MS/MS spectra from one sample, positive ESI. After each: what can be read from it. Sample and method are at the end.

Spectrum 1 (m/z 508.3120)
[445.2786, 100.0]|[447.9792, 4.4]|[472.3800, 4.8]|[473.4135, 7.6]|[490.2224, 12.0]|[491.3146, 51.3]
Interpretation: Unassigned. Retention time: 330 s.

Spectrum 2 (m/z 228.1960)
[93.0699, 10.3] C7H9+|[95.0856, 100.0] C7H11+|[97.1012, 26.9] C7H13+|[109.1012, 95.4] C8H13+|[111.0805, 11.6] C7H11O+|[119.0855, 19.0] C9H11+|[121.1010, 7.8] C9H13+|[123.1168, 15.0] C9H15+|[133.1011, 25.1] C10H13+ (loss of C3H13NO2)|[137.0959, 12.1]|[147.1167, 13.5] C11H15+ (loss of C2H11NO2)|[149.1323, 8.9] C11H17+ (loss of C2H9NO2)|[151.1479, 14.7] C11H19+ (loss of C2H7NO2)|[175.1478, 87.5] C13H19+ (loss of 2 H2O + NH3)|[193.1583, 33.8] C13H21O+ (loss of H2O + NH3)|[210.1849, 97.4] C13H24NO+ (loss of H2O)|[211.1690, 13.5] C13H23O2+ (loss of NH3)|[228.1949, 39.6] precursor
Interpretation: Ion formula C13H26NO2+; adduct and structure open. Retention time: 348 s.

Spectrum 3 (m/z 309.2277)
[99.0805, 10.3] C6H11O+|[109.1012, 5.7] C8H13+|[115.0758, 5.7] C6H11O2+|[117.0909, 100.0] C6H13O2+|[123.0810, 6.7] C8H11O+|[128.9537, 16.7]|[144.9275, 6.2]|[175.1326, 12.9] C9H19O3+|[251.1250, 8.2]|[268.8935, 6.5]|[309.2234, 13.0]
Interpretation: Ion C15H33O6+, likely [M+H]+ of C15H32O6; structure open. Retention time: 278 s.
Ranked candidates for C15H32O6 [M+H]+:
- PPG (5), CC(O)COC(C)COC(C)COC(C)COC(C)CO: 26%
- OCCCOCCCOCCCOCCCOCCCO: 6%
- CC(O)COCC(C)OC(C)COCC(C)OC(C)CO: 5%
- COC(C)COCC(C)OCCOC(C)COCC(C)O: 3%
- other: 60%

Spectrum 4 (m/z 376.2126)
[135.0803, 8.1] C9H11O+|[173.0958, 8.3] C12H13O+|[191.1064, 98.2] C12H15O2+ (piece *C(C)(C)c1ccc(OCC2CO2)cc1)|[209.1169, 100.0] C12H17O3+ (piece *C(C)(C)c1ccc(OCC(O)CO)cc1)
Interpretation: Neutral formula C21H26O5 ([M+NH4]+); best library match Bisphenol A (2,3-dihydroxypropyl) glycidyl ether, SMILES CC(C)(c1ccc(OCC(O)CO)cc1)c1ccc(OCC2CO2)cc1. Retention time: 343 s.

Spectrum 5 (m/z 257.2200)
[222.1850, 11.7] C14H24NO+ (loss of H2O + NH3)|[240.1958, 100.0] C14H26NO2+ (loss of NH3)|[257.2217, 14.3] precursor
Interpretation: Ion formula C14H29N2O2+; adduct and structure open. Retention time: 323 s.
Ranked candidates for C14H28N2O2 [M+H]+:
- tetradecanediamide, NC(=O)CCCCCCCCCCCCC(N)=O: 24%
- other: 76%

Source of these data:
Organism: Mus musculus; MERS coronavirus
Instrument: LTQ Orbitrap Velos
Study design: Lipidomics of lungs from hDPP4 transgenic mice infected with mouse-adapted icMERS-CoV at two doses, compared with mock-infected controls, sampled on days 2, 4 and 7. The study is part of a multi-omics compendium of host responses to viral infection.
Time: day 7
Strain: C57BL/6J-hDPP4
Material: lung
Dose: 5x10^4 pfu
Method: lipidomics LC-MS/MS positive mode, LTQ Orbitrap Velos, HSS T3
Treatment: icMERS-CoV MA1 infection, 5x10^4 pfu
Study: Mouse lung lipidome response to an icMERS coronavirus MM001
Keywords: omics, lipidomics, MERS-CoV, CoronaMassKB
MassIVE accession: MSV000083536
